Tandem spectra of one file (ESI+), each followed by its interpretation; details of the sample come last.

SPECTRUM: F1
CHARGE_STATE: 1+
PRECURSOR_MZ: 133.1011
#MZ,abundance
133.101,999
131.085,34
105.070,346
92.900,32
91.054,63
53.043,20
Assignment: Composition C10H13+; not identified further. Confidence 1.00. Retention 190 s.
Fragment ions: 91.054 C7H7+ (C3H6 lost) | 105.070 C8H9+ (C2H4 lost) | 133.101 C10H13+ (precursor)

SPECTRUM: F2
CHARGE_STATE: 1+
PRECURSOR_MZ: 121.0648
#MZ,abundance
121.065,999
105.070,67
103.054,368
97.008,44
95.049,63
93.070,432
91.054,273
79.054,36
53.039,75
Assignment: Composition C8H9O+; not identified further. Likely class: Benzene and substituted derivatives. May be an in-source fragment. Confidence 1.00. Retention 195 s.
Fragment ions: 53.039 C4H5+ (C4H4O lost) | 79.054 C6H7+ (C2H2O lost) | 91.054 C7H7+ (CH2O lost) | 93.070 C7H9+ (CO lost) | 95.049 C6H7O+ (C2H2 lost) | 103.054 C8H7+ (H2O lost) | 121.065 C8H9O+ (precursor)

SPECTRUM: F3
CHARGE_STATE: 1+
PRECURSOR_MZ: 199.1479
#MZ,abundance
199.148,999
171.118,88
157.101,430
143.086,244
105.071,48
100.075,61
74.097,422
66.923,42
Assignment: Composition C15H19+; not identified further. Confidence 1.00. Retention 204 s.
Fragment ions: 105.071 C8H9+ (C7H10 lost) | 143.086 C11H11+ (C4H8 lost) | 157.101 C12H13+ (C3H6 lost) | 171.118 C13H15+ (C2H4 lost) | 199.148 C15H19+ (precursor)

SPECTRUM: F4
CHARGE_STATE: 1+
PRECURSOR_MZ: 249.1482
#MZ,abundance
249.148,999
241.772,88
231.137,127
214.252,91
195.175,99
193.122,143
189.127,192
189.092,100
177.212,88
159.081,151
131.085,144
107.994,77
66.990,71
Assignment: Composition C15H21O3+; not identified further. Confidence 0.99. Retention 207 s.
Fragment ions: 131.085 C10H11+ (C5H10O3 lost) | 159.081 C11H11O+ (C4H10O2 lost) | 189.092 C12H13O2+ (C3H8O lost) | 189.127 C13H17O+ (C2H4O2 lost) | 193.122 C12H17O2+ (C3H4O lost) | 231.137 C15H19O2+ (H2O lost) | 249.148 C15H21O3+ (precursor)
Structure candidates, most likely first: Rugosal, CC(C)C1CCC2(C)CC3OOC12C(O)C=C3C=O as [M+H-H2O]+ 0.06 | CC1COc2cc3c(cc2OC1)C(C)(C)CC3O as [M+H]+ 0.05 | none of these 0.89

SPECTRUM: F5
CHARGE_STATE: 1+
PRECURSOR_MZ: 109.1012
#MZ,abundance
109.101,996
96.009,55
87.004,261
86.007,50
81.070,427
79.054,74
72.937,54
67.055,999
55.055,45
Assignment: Composition C8H13+; not identified further. Confidence 1.00. Retention 209 s.
Fragment ions: 55.055 C4H7+ (C4H6 lost) | 67.055 C5H7+ (C3H6 lost) | 79.054 C6H7+ (C2H6 lost) | 81.070 C6H9+ (C2H4 lost) | 109.101 C8H13+ (precursor)

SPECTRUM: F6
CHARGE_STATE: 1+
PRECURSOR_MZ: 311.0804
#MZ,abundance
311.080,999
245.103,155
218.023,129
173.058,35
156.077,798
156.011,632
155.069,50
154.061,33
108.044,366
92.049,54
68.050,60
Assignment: Level 2: Sulfadimethoxine | C12H14N4O4S | [M+H]+ | COc1cc(NS(=O)(=O)c2ccc(N)cc2)nc(OC)n1. Retention 218 s.
Fragment ions: 92.049 C6H6N+ (*c1ccc(N)cc1) | 108.044 C6H6NO+ | 154.061 C6H8N3O2+ (*Nc1cc(OC)nc(OC)n1) | 156.011 C6H6NO2S+ (*S(=O)(=O)c1ccc(N)cc1) | 156.077 C6H10N3O2+ (*Nc1cc(OC)nc(OC)n1) | 218.023 C6H8N3O4S+ (*S(=O)(=O)Nc1cc(OC)nc(OC)n1) | 245.103 C12H13N4O2+ (H2O2S lost) | 311.080 C12H15N4O4S+ (precursor)

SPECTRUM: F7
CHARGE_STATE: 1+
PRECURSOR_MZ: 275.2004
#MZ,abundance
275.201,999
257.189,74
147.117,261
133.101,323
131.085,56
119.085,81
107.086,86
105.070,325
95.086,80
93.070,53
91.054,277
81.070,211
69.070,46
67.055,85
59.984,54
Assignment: Composition C18H27O2+; not identified further. Confidence 1.00. Retention 250 s.
Fragment ions: 67.055 C5H7+ | 69.070 C5H9+ | 81.070 C6H9+ (C12H18O2 lost) | 91.054 C7H7+ (C11H20O2 lost) | 93.070 C7H9+ (C11H18O2 lost) | 95.086 C7H11+ (C11H16O2 lost) | 105.070 C8H9+ (C10H18O2 lost) | 107.086 C8H11+ (C10H16O2 lost) | 119.085 C9H11+ (C9H16O2 lost) | 131.085 C10H11+ (C8H16O2 lost) | 133.101 C10H13+ (C8H14O2 lost) | 147.117 C11H15+ (C7H12O2 lost) | 257.189 C18H25O+ (H2O lost) | 275.201 C18H27O2+ (precursor)

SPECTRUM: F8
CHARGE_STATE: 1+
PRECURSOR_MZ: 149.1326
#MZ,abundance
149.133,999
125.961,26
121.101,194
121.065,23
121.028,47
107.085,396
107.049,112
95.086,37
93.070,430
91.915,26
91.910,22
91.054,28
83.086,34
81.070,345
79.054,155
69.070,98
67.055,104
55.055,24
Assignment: Composition C11H17+; not identified further. Confidence 1.00. Retention 251 s.
Fragment ions: 55.055 C4H7+ (C7H10 lost) | 67.055 C5H7+ (C6H10 lost) | 69.070 C5H9+ (C6H8 lost) | 79.054 C6H7+ (C5H10 lost) | 81.070 C6H9+ (C5H8 lost) | 83.086 C6H11+ (C5H6 lost) | 91.054 C7H7+ (C4H10 lost) | 93.070 C7H9+ (C4H8 lost) | 95.086 C7H11+ (C4H6 lost) | 107.085 C8H11+ (C3H6 lost) | 121.101 C9H13+ (C2H4 lost) | 149.133 C11H17+ (precursor)

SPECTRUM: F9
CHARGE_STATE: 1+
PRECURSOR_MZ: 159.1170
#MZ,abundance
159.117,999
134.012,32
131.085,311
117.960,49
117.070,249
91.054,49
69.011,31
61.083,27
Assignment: Composition C12H15+; not identified further. Confidence 1.00. Retention 252 s.
Fragment ions: 91.054 C7H7+ (C5H8 lost) | 117.070 C9H9+ (C3H6 lost) | 131.085 C10H11+ (C2H4 lost) | 159.117 C12H15+ (precursor)

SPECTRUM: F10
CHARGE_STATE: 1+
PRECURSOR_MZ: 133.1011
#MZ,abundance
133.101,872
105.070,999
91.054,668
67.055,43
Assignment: Composition C10H13+; not identified further. Confidence 1.00. Retention 260 s.
Fragment ions: 67.055 C5H7+ (C5H6 lost) | 91.054 C7H7+ (C3H6 lost) | 105.070 C8H9+ (C2H4 lost) | 133.101 C10H13+ (precursor)

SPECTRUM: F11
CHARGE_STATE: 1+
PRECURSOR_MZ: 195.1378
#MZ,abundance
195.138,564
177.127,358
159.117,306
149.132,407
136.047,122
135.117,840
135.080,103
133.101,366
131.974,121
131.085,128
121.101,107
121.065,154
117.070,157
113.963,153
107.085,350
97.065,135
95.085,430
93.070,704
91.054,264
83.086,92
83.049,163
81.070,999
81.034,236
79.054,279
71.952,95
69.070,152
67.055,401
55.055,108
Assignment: Composition C12H19O2+; not identified further. Confidence 1.00. Retention 263 s.
Fragment ions: 55.055 C4H7+ (C8H12O2 lost) | 67.055 C5H7+ (C7H12O2 lost) | 69.070 C5H9+ (C7H10O2 lost) | 79.054 C6H7+ (C6H12O2 lost) | 81.034 C5H5O+ (C7H14O lost) | 81.070 C6H9+ (C6H10O2 lost) | 83.049 C5H7O+ (C7H12O lost) | 83.086 C6H11+ (C6H8O2 lost) | 91.054 C7H7+ (C5H12O2 lost) | 93.070 C7H9+ (C5H10O2 lost) | 95.085 C7H11+ (C5H8O2 lost) | 97.065 C6H9O+ (C6H10O lost) | 107.085 C8H11+ (C4H8O2 lost) | 117.070 C9H9+ (C3H10O2 lost) | 121.065 C8H9O+ (C4H10O lost) | 121.101 C9H13+ (C3H6O2 lost) | 131.085 C10H11+ (C2H8O2 lost) | 133.101 C10H13+ (C2H6O2 lost) | 135.080 C9H11O+ (C3H8O lost) | 135.117 C10H15+ (C2H4O2 lost) | 149.132 C11H17+ (CH2O2 lost) | 159.117 C12H15+ (2 H2O lost) | 177.127 C12H17O+ (H2O lost) | 195.138 C12H19O2+ (precursor)

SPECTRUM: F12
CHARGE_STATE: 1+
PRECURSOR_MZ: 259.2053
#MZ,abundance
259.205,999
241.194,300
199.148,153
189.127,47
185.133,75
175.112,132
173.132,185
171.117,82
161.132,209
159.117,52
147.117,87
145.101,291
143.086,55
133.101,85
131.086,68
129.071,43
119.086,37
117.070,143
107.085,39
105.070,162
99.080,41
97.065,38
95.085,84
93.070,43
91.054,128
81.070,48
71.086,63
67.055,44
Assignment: Composition C18H27O+; not identified further. Confidence 1.00. Retention 264 s.
Fragment ions: 67.055 C5H7+ (C13H20O lost) | 71.086 C5H11+ (C13H16O lost) | 81.070 C6H9+ (C12H18O lost) | 91.054 C7H7+ (C11H20O lost) | 93.070 C7H9+ (C11H18O lost) | 95.085 C7H11+ (C11H16O lost) | 97.065 C6H9O+ (C12H18 lost) | 99.080 C6H11O+ (C12H16 lost) | 105.070 C8H9+ (C10H18O lost) | 107.085 C8H11+ (C10H16O lost) | 117.070 C9H9+ (C9H18O lost) | 119.086 C9H11+ (C9H16O lost) | 129.071 C10H9+ (C8H18O lost) | 131.086 C10H11+ (C8H16O lost) | 133.101 C10H13+ (C8H14O lost) | 143.086 C11H11+ (C7H16O lost) | 145.101 C11H13+ (C7H14O lost) | 147.117 C11H15+ (C7H12O lost) | 159.117 C12H15+ (C6H12O lost) | 161.132 C12H17+ (C6H10O lost) | 171.117 C13H15+ (C5H12O lost) | 173.132 C13H17+ (C5H10O lost) | 175.112 C12H15O+ (C6H12 lost) | 185.133 C14H17+ (C4H10O lost) | 189.127 C13H17O+ (C5H10 lost) | 199.148 C15H19+ (C3H8O lost) | 241.194 C18H25+ (H2O lost) | 259.205 C18H27O+ (precursor)

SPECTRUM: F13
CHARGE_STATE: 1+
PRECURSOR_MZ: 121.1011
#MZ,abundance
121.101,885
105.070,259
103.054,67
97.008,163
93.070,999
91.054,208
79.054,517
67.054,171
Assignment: Composition C9H13+; not identified further. May be an in-source fragment. Confidence 1.00. Retention 264 s.
Fragment ions: 67.054 C5H7+ (C4H6 lost) | 79.054 C6H7+ (C3H6 lost) | 91.054 C7H7+ (C2H6 lost) | 93.070 C7H9+ (C2H4 lost) | 105.070 C8H9+ (CH4 lost) | 121.101 C9H13+ (precursor)

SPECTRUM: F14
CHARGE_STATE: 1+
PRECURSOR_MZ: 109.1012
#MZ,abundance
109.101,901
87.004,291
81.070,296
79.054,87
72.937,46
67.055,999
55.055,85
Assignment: Composition C8H13+; not identified further. Confidence 1.00. Retention 266 s.
Fragment ions: 55.055 C4H7+ (C4H6 lost) | 67.055 C5H7+ (C3H6 lost) | 79.054 C6H7+ (C2H6 lost) | 81.070 C6H9+ (C2H4 lost) | 109.101 C8H13+ (precursor)

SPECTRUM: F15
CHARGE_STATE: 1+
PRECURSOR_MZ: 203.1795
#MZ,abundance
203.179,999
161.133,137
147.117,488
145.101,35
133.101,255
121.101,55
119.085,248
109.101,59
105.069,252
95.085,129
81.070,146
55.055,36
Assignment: Composition C15H23+; not identified further. Confidence 1.00. Retention 267 s.
Fragment ions: 55.055 C4H7+ (C11H16 lost) | 81.070 C6H9+ (C9H14 lost) | 95.085 C7H11+ (C8H12 lost) | 105.069 C8H9+ (C7H14 lost) | 109.101 C8H13+ (C7H10 lost) | 119.085 C9H11+ (C6H12 lost) | 121.101 C9H13+ (C6H10 lost) | 133.101 C10H13+ (C5H10 lost) | 145.101 C11H13+ (C4H10 lost) | 147.117 C11H15+ (C4H8 lost) | 161.133 C12H17+ (C3H6 lost) | 203.179 C15H23+ (precursor)

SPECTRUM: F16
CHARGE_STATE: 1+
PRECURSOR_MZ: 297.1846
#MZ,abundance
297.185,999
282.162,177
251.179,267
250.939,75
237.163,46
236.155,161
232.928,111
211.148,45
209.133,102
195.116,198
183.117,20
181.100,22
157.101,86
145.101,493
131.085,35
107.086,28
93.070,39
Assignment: Composition C20H25O2+; not identified further. Confidence 1.00. Retention 273 s.
Fragment ions: 93.070 C7H9+ | 107.086 C8H11+ (C12H14O2 lost) | 131.085 C10H11+ (C10H14O2 lost) | 145.101 C11H13+ (C9H12O2 lost) | 157.101 C12H13+ (C8H12O2 lost) | 181.100 C14H13+ (C6H12O2 lost) | 183.117 C14H15+ (C6H10O2 lost) | 195.116 C15H15+ (C5H10O2 lost) | 209.133 C16H17+ (C4H8O2 lost) | 211.148 C16H19+ (C4H6O2 lost) | 236.155 C18H20+• | 251.179 C19H23+ (CH2O2 lost) | 282.162 C19H22O2+• | 297.185 C20H25O2+ (precursor)

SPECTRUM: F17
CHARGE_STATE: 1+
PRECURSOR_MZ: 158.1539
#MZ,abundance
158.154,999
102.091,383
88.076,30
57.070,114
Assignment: C9H20NO+; most likely C9H19NO as [M+H]+. No structure assigned. Confidence 0.99. Retention 275 s.
Fragment ions: 57.070 C4H9+ (C5H11NO lost) | 88.076 C4H10NO+ (C5H10 lost) | 102.091 C5H12NO+ (C4H8 lost) | 158.154 C9H20NO+ (precursor)

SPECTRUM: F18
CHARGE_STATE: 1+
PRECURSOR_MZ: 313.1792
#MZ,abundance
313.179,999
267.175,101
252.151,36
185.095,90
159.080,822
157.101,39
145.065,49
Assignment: Composition C20H25O3+; not identified further. Confidence 1.00. Retention 276 s.
Fragment ions: 145.065 C10H9O+ (C10H16O2 lost) | 157.101 C12H13+ (C8H12O3 lost) | 159.080 C11H11O+ (C9H14O2 lost) | 185.095 C13H13O+ (C7H12O2 lost) | 267.175 C19H23O+ (CH2O2 lost) | 313.179 C20H25O3+ (precursor)

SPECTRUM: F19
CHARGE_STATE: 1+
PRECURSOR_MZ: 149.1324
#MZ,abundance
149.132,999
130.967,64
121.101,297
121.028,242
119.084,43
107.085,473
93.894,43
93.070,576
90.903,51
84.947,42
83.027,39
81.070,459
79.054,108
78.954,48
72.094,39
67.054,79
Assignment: Composition C11H17+; not identified further. Confidence 1.00. Retention 308 s.
Fragment ions: 67.054 C5H7+ (C6H10 lost) | 79.054 C6H7+ (C5H10 lost) | 81.070 C6H9+ (C5H8 lost) | 93.070 C7H9+ (C4H8 lost) | 107.085 C8H11+ (C3H6 lost) | 121.101 C9H13+ (C2H4 lost) | 149.132 C11H17+ (precursor)

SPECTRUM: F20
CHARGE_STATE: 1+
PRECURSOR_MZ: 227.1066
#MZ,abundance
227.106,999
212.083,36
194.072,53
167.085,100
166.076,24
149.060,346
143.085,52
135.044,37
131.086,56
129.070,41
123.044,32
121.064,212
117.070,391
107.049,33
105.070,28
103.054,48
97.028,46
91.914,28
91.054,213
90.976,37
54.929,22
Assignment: Composition C15H15O2+; not identified further. Confidence 1.00. Retention 331 s.
Fragment ions: 91.054 C7H7+ (C8H8O2 lost) | 97.028 C5H5O2+ (C10H10 lost) | 103.054 C8H7+ (C7H8O2 lost) | 105.070 C8H9+ (C7H6O2 lost) | 107.049 C7H7O+ (C8H8O lost) | 117.070 C9H9+ (C6H6O2 lost) | 121.064 C8H9O+ (C7H6O lost) | 123.044 C7H7O2+ (C8H8 lost) | 129.070 C10H9+ (C5H6O2 lost) | 131.086 C10H11+ (C5H4O2 lost) | 135.044 C8H7O2+ (C7H8 lost) | 143.085 C11H11+ (C4H4O2 lost) | 149.060 C9H9O2+ (C6H6 lost) | 167.085 C13H11+ (C2H4O2 lost) | 194.072 C14H10O+• | 227.106 C15H15O2+ (precursor)

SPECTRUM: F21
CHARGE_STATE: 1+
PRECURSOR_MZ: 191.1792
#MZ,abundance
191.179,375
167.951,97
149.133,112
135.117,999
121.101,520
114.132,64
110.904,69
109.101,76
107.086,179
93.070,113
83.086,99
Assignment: Composition C14H23+; not identified further. Confidence 1.00. Retention 332 s.
Fragment ions: 83.086 C6H11+ (C8H12 lost) | 93.070 C7H9+ (C7H14 lost) | 107.086 C8H11+ (C6H12 lost) | 109.101 C8H13+ (C6H10 lost) | 121.101 C9H13+ (C5H10 lost) | 135.117 C10H15+ (C4H8 lost) | 149.133 C11H17+ (C3H6 lost) | 191.179 C14H23+ (precursor)

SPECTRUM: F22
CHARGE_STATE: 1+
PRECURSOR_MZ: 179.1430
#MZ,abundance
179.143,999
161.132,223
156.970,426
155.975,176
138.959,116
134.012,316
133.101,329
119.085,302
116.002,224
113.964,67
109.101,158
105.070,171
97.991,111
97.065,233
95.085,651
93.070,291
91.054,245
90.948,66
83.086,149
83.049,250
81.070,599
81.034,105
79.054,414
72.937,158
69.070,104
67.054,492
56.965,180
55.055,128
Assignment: Composition C12H19O+; not identified further. Confidence 1.00. Retention 389 s.
Fragment ions: 55.055 C4H7+ (C8H12O lost) | 67.054 C5H7+ (C7H12O lost) | 69.070 C5H9+ (C7H10O lost) | 79.054 C6H7+ (C6H12O lost) | 81.034 C5H5O+ (C7H14 lost) | 81.070 C6H9+ (C6H10O lost) | 83.049 C5H7O+ (C7H12 lost) | 83.086 C6H11+ (C6H8O lost) | 91.054 C7H7+ (C5H12O lost) | 93.070 C7H9+ (C5H10O lost) | 95.085 C7H11+ (C5H8O lost) | 97.065 C6H9O+ (C6H10 lost) | 105.070 C8H9+ (C4H10O lost) | 109.101 C8H13+ (C4H6O lost) | 119.085 C9H11+ (C3H8O lost) | 133.101 C10H13+ (C2H6O lost) | 161.132 C12H17+ (H2O lost) | 179.143 C12H19O+ (precursor)

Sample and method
Sample origin: Mus musculus
Instrument: Q Exactive
Preparation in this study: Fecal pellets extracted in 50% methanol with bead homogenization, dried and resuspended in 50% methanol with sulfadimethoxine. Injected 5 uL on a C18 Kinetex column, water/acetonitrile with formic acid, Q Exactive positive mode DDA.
Latitude and longitude as deposited: 40.10 N, 107.25 W
Social defeat: SHC
Strain: C57BL/6N
Method: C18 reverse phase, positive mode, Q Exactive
Setting: chronic disruption of rhythms
Time: day -1
Material: feces
Treatment: heat-killed Mycobacterium vaccae immunization (vs vehicle)
Study: ONR Primary - Stool
Accession: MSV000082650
